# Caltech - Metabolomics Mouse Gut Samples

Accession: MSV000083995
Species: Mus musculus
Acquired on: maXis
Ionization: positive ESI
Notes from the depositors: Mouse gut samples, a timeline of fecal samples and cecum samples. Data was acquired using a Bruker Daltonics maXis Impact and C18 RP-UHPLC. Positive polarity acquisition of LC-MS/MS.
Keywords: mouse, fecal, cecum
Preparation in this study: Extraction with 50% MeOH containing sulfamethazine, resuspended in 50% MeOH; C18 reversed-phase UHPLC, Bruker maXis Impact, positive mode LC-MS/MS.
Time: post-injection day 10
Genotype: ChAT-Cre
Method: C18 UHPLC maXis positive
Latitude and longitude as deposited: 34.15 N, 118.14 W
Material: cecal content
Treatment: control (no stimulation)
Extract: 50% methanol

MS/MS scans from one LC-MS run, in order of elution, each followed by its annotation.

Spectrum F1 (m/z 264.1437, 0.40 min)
(84.0795,2), (85.0272,3), (85.0485,2), (86.0946,5), (87.0301,11), (88.0377,3), (96.0436,3), (98.0949,6) "C6H12N+", (99.0429,4), (102.0557,2), (108.0432,2), (110.0939,3), (114.0547,3), (126.0524,3), (128.1051,9) "C7H14NO+", (131.0574,27), (132.0619,3), (132.1031,2), (136.0379,2), (140.1064,4), (144.0644,5) "C6H10NO3+", (150.0767,2), (152.0586,5), (154.0497,3), (164.1051,3), (166.1235,2), (172.0594,2), (182.1163,28) "C10H16NO2+", (183.1190,4), (190.0705,4), (200.1270,100) "C10H18NO3+", (201.1311,10), (210.1116,2), (218.1399,3), (228.1234,19), (246.1326,9) "C11H20NO5+"
Annotation: Ion C11H22NO6+, likely [M+H]+ of C11H21NO6; structure open. Likely class: Carboxylic acids and derivatives. (p = 0.98).
Ranked candidates for C11H21NO6 [M+H]+: CC(C)CC(NCC(=O)C(O)C(O)CO)C(=O)O: 0.19; CC(C)CC(NCC1(O)OCC(O)C1O)C(=O)O (in silico): 0.16; something else: 0.65

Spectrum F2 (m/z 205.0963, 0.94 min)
(91.0512,11), (115.0536,14) "C9H7+", (116.0595,9), (117.0559,12) "C8H7N+•", (117.0692,12) "C9H9+", (118.0638,100) "C8H8N+ from *c1c[nH]c2ccccc12", (119.0671,5), (130.0645,18) "C9H8N+ indolylmethyl (quinolinium)", (132.0805,26) "C9H10N+ from *Cc1c[nH]c2ccccc12", (142.0629,9), (143.0713,34) "C10H9N+•", (144.0803,35) "C10H10N+", (145.0822,8), (146.0590,91) "C9H8NO+", (147.0621,15), (159.0921,14), (170.0605,22), (188.0687,19) "C11H10NO2+"
Annotation: Neutral formula C11H12N2O2 ([M+H]+); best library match Tryptophan, SMILES NC(Cc1c[nH]c2ccccc12)C(=O)O.

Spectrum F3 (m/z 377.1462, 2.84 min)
(172.0859,32) "C10H10N3+", (184.0816,2), (190.1064,2), (198.0657,12) "C11H8N3O+", (200.0814,8) "C11H10N3O+", (216.0775,13), (226.0641,2), (243.0873,100) "C14H13NO3+•", (244.0892,18), (359.1362,3), (360.1349,3), (377.1432,29) "precursor"
Annotation: Neutral formula C17H20N4O6 ([M+H]+); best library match Riboflavin, SMILES Cc1cc2nc3c(=O)[nH]c(=O)nc-3n(CC(O)C(O)C(O)CO)c2cc1C.

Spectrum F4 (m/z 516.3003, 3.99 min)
(126.0206,100) "C2H8NO3S+", (128.0181,10) "CH6NO6+", (135.1142,8), (145.0990,9), (147.1128,7), (157.1002,6) "C12H13+", (159.1152,28) "C12H15+", (161.1317,30) "C12H17+", (162.1351,13), (163.1087,8), (173.1294,12), (175.1466,10) "C13H19+", (185.1304,7) "C14H17+", (189.1280,8), (191.1422,8) "C13H19O+", (195.1159,7) "C15H15+", (199.1465,27) "C15H19+", (200.1517,8), (208.0637,26), (213.1633,8) "C16H21+", (227.1453,11) "C13H23OS+", (237.1605,8), (288.1299,8), (295.2405,7), (300.1238,10) "C14H22NO4S+", (309.2540,9), (314.1406,8) "C15H24NO4S+", (319.2404,25) "C24H31+", (320.2454,10), (337.2538,68) "C21H37OS+", (338.2553,29), (355.2642,32) "C21H39O2S+", (462.2669,90), (463.2705,21), (480.2764,25) "C26H42NO5S+", (481.2772,8)
Annotation: Ion C26H46NO7S+, likely [M+H]+ of C26H45NO7S; structure open. (p = 0.97).
Ranked candidates for C26H45NO7S [M+H]+: taurohyocholic acid, CC(CCC(=O)NCCS(=O)(=O)O)C1CCC2C3C(O)C(O)C4CC(O)CCC4(C)C3CCC12C: 0.30; CC(CCC(=O)NCCS(=O)(=O)O)C1CCC2C3(O)CCC4CC(O)CCC4(C)C3CC(O)C12C: 0.05; CC(CCC(=O)NCCS(=O)(=O)O)C1CCC2C3CC(O)C4CC(O)CCC4(C)C3CC(O)C12C: 0.03; something else: 0.62

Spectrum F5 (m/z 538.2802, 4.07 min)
(84.0788,21), (129.1016,5), (130.0859,13) "C6H12NO2+", (147.1132,18), (148.0034,100) "C2H7NNaO3S+", (149.0069,10), (395.2572,15), (413.2733,6), (483.3547,8), (484.2481,12), (501.3719,30), (502.2560,25), (502.3676,10), (503.2568,12), (519.3751,23), (520.2641,23), (520.3771,5), (521.2736,9), (535.3616,6), (538.2779,10) "precursor"
Annotation: Composition C26H45NNaO7S+; not identified further. (p = 0.99)

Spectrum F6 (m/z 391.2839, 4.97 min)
(81.0688,8) "C6H9+", (93.0688,10) "C7H9+", (95.0845,13) "C7H11+", (105.0684,27) "C8H9+", (107.0843,17) "C8H11+", (109.0999,10) "C8H13+", (119.0844,16) "C9H11+", (121.1001,15) "C9H13+", (131.0845,18) "C10H11+", (133.1001,38) "C10H13+", (135.1158,27) "C10H15+", (145.1002,28) "C11H13+", (147.1157,32) "C11H15+", (149.1319,13) "C11H17+", (157.1005,11) "C12H13+", (159.1159,85) "C12H15+", (160.1194,11), (161.1319,30) "C12H17+", (171.1159,9) "C13H15+", (173.1313,24) "C13H17+", (175.1474,9) "C13H19+", (177.1262,14) "C12H17O+", (185.1313,11) "C14H17+", (187.1476,9) "C14H19+", (193.1214,10) "C12H17O2+", (195.1360,16) "C12H19O2+", (199.1473,23) "C15H19+", (201.1624,9) "C15H21+", (213.1629,22) "C16H21+", (227.1787,8) "C17H23+", (319.2408,14) "C24H31+", (337.2526,28), (338.2548,8), (355.2624,100) "C24H35O2+", (356.2654,27), (373.2728,15) "C24H37O3+"
Annotation: Composition C24H39O4+; not identified further. Likely class: Steroids and steroid derivatives. (p = 1.00)

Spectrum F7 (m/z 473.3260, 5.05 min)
(97.0648,32) "C6H9O+", (105.0697,17) "C8H9+", (107.0848,19) "C8H11+", (119.0842,34) "C9H11+", (121.0997,25) "C9H13+", (131.0837,29) "C10H11+", (133.1000,36) "C10H13+", (135.1169,13), (145.1002,35) "C11H13+", (147.1157,24) "C11H15+", (149.1311,14) "C11H17+", (157.1003,34) "C12H13+", (159.1156,100) "C12H15+", (160.1195,14), (161.1319,65) "C12H17+", (171.1174,24), (173.1312,59) "C13H17+", (175.1474,28) "C13H19+", (185.1321,21) "C14H17+", (187.1486,18), (189.1621,17) "C14H21+", (191.1412,23) "C13H19O+", (199.1478,51) "C15H19+", (201.1621,26) "C15H21+", (205.1228,13), (213.1628,27) "C16H21+", (217.1573,28) "C15H21O+", (219.1393,17), (219.1735,23) "C15H23O+", (231.1733,13) "C16H23O+", (379.2616,15) "C26H35O2+", (397.2732,90), (398.2745,31), (437.3039,54) "C29H41O3+", (455.3157,74), (456.3173,27)
Annotation: Composition C29H45O5+; not identified further. (p = 1.00)

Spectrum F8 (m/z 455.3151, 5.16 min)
(95.0844,27) "C7H11+", (107.0843,19) "C8H11+", (119.0842,26) "C9H11+", (121.1001,20) "C9H13+", (131.0840,15) "C10H11+", (133.1002,29) "C10H13+", (135.1159,16) "C10H15+", (145.1000,24) "C11H13+", (147.1150,22) "C11H15+", (149.1318,16) "C11H17+", (157.1009,26) "C12H13+", (159.0804,13), (159.1161,100) "C12H15+", (160.1196,13), (161.1309,32) "C12H17+", (163.1473,34) "C12H19+", (171.1158,21) "C13H15+", (173.1311,33) "C13H17+", (175.1467,48) "C13H19+", (185.1322,38) "C14H17+", (187.1468,38) "C14H19+", (189.1623,19) "C14H21+", (197.1317,13) "C15H17+", (199.1478,16) "C15H19+", (201.1625,28) "C15H21+", (203.1419,22) "C14H19O+", (205.1565,19) "C14H21O+", (211.1451,15), (225.1620,16) "C17H21+", (229.1589,14), (231.1378,22), (243.1355,13) "C16H19O2+", (289.1806,14), (325.2151,13) "C22H29O2+", (437.3053,38), (438.3084,15)
Annotation: Composition C29H43O4+; not identified further. (p = 0.99)

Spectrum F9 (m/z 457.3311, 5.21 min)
(95.0841,21) "C7H11+", (107.0844,24) "C8H11+", (119.0846,28) "C9H11+", (121.0997,23) "C9H13+", (133.1002,37) "C10H13+", (135.1164,22) "C10H15+", (145.1011,28) "C11H13+", (147.1153,37) "C11H15+", (149.1320,19) "C11H17+", (159.1152,42) "C12H15+", (161.1318,40) "C12H17+", (163.1466,26), (171.1159,35) "C13H15+", (173.1316,59) "C13H17+", (175.1475,42) "C13H19+", (185.1320,32) "C14H17+", (187.1474,100) "C14H19+", (189.1627,49) "C14H21+", (199.1479,28), (201.1634,36) "C15H21+", (205.1564,15) "C14H21O+", (213.1639,20), (217.1223,15), (219.1361,15) "C14H19O2+", (227.1795,45), (231.1374,18), (233.1523,37), (245.1534,23), (259.1696,20), (273.1846,34), (375.3043,15), (393.3135,20), (421.3103,32), (439.3199,43) "C29H43O3+", (440.3219,18), (457.3306,18) "precursor"
Annotation: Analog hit: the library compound | CC(CCC(=O)O)C1CCC2C3C(O)C(C)C4CC(O)CCC4(C)C3CC(O)C12C | [M+H-2H2O]+ | delta +70.0419 | +C4H6O. Ion formula C29H45O4+. The link is tentative.

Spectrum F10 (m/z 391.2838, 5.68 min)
(95.0848,6) "C7H11+", (105.0694,5) "C8H9+", (107.0844,9) "C8H11+", (109.1003,6) "C8H13+", (119.0843,7) "C9H11+", (121.0997,7) "C9H13+", (131.0847,6) "C10H11+", (133.1005,10) "C10H13+", (135.1159,6) "C10H15+", (145.1000,57) "C11H13+", (146.1039,7), (147.1158,15) "C11H15+", (149.1315,22) "C11H17+", (157.1002,6) "C12H13+", (159.1162,12) "C12H15+", (161.1315,11) "C12H17+", (163.1472,5) "C12H19+", (173.1311,7) "C13H17+", (185.1312,7) "C14H17+", (187.1479,7), (199.1469,20) "C15H19+", (201.1633,16) "C15H21+", (213.1629,16) "C16H21+", (215.1785,18) "C16H23+", (227.1411,5), (227.1787,11) "C17H23+", (245.1531,8) "C16H21O2+", (309.2570,100) "C23H33+", (310.2607,24), (319.2417,10), (327.2675,6) "C23H35O+", (337.2523,21), (338.2570,6), (355.2628,47), (356.2660,13), (373.2730,7) "C24H37O3+"
Annotation: Neutral formula C24H38O4 ([M+H]+); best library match 12-Ketolithocholic acid, SMILES CC(CCC(=O)O)C1CCC2C3CCC4CC(O)CCC4(C)C3CC(=O)C12C.

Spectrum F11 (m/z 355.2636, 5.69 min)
(91.0530,6) "C7H7+", (95.0854,6) "C7H11+", (105.0682,8) "C8H9+", (107.0837,10), (109.0997,12) "C8H13+", (119.0845,10) "C9H11+", (121.1009,11) "C9H13+", (131.0840,9) "C10H11+", (133.1006,8) "C10H13+", (135.1157,12) "C10H15+", (144.0914,6), (145.0997,100) "C11H13+", (146.1051,11), (147.1149,18) "C11H15+", (149.1311,54) "C11H17+", (159.1155,22) "C12H15+", (161.1334,5), (163.1481,9), (173.1303,7), (175.1451,7), (185.1307,13) "C14H17+", (187.1481,9), (199.1472,36) "C15H19+", (201.1601,10), (209.1335,9), (211.1464,5) "C16H19+", (213.1619,19) "C16H21+", (215.1802,9), (227.1401,6), (227.1778,15) "C17H23+", (241.1539,6), (245.1535,10), (309.2576,97), (310.2621,34), (337.2523,11), (355.2629,36) "precursor"
Annotation: Composition C24H35O2+; not identified further. Possibly formed in the source. (p = 1.00) May be an in-source fragment of F10.

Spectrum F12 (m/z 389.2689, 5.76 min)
(105.0698,11) "C8H9+", (107.0837,10), (109.0981,13), (119.0862,8), (121.0985,14), (131.0812,8), (133.1003,15) "C10H13+", (145.1003,64) "C11H13+", (147.1161,74) "C11H15+", (148.1195,12), (157.1007,21) "C12H13+", (159.1166,16) "C12H15+", (161.1313,21) "C12H17+", (171.1142,10), (173.1317,11) "C13H17+", (187.1464,10) "C14H19+", (197.1301,21), (199.1452,22), (201.1623,13) "C15H21+", (211.1468,21) "C16H19+", (213.1632,25) "C16H21+", (217.1589,10), (231.1716,9), (239.1745,8), (245.1524,9) "C16H21O2+", (251.1784,8), (265.1955,9), (307.2430,20), (309.2572,15), (325.2516,100) "C23H33O+", (326.2546,23), (335.2391,15), (353.2489,32), (355.2621,8), (371.2560,16) "C24H35O3+", (372.2592,8)
Annotation: Composition C24H37O4+; not identified further. Likely class: Steroids and steroid derivatives. (p = 1.00)
